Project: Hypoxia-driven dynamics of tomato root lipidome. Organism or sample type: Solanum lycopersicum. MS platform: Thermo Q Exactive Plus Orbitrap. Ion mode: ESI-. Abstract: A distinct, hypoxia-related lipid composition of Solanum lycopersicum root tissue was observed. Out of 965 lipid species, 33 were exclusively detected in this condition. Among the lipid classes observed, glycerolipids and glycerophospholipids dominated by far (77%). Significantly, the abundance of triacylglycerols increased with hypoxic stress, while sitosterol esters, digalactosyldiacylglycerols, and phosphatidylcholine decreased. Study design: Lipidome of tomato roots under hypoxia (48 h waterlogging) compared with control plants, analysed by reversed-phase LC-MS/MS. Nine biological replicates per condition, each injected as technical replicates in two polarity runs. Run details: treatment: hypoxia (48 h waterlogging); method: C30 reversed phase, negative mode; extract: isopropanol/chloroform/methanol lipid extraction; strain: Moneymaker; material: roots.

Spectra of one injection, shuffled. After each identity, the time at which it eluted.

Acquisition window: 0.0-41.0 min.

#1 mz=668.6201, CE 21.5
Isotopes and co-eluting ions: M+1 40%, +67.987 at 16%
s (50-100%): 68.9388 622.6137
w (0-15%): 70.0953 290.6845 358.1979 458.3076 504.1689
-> Ion formula C41H82NO5-; adduct and structure open. (p = 0.95). Observed at 23.5 min.

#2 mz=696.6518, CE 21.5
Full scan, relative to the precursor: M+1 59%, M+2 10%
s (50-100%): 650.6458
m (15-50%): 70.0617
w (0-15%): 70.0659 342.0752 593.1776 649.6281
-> Ion formula C43H86NO5-; adduct and structure open. (p = 0.99). Observed at 25.1 min.

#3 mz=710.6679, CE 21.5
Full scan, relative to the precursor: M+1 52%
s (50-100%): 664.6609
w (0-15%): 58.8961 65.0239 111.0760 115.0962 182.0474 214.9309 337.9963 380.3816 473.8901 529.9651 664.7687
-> Fragments: 664.6609 C43H86NO3-, 65.0239 CH5O3-. Ion formula C44H88NO5-; adduct and structure open. Class: Sphingolipids. (p = 0.94). Observed at 25.6 min.

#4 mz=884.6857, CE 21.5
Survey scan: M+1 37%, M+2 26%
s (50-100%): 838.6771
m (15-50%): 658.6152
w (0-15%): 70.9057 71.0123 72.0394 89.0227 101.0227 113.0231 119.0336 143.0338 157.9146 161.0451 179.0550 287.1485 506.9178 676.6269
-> Ion C50H94NO11-, likely [M+HCOO]- of C49H93NO9; structure open. (p = 0.96). Observed at 22.1 min.

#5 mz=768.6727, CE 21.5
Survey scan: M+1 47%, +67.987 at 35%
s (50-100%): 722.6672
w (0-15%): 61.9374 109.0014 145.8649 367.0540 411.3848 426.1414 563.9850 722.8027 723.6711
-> Ion formula C46H90NO7-; adduct and structure open. (p = 1.00). Observed at 24.7 min.

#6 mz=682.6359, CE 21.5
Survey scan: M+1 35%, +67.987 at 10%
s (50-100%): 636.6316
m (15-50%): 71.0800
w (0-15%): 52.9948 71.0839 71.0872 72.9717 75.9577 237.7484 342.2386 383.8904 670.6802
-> Peaks explained: 636.6316 C41H82NO3-, 71.0872 C5H11-. Ion formula C42H84NO5-; adduct and structure open. Class: Sphingolipids. (p = 0.98). Observed at 24.5 min.

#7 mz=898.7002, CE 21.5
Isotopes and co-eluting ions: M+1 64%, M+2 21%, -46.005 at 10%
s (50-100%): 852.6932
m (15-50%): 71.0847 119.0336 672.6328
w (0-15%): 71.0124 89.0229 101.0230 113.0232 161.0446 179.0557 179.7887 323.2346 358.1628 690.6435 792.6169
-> Main product ions: 852.6932 C50H94NO9-, 179.0557 C6H11O6-. Ion formula C51H96NO11-; adduct and structure open. (p = 0.97). Observed at 23.7 min.
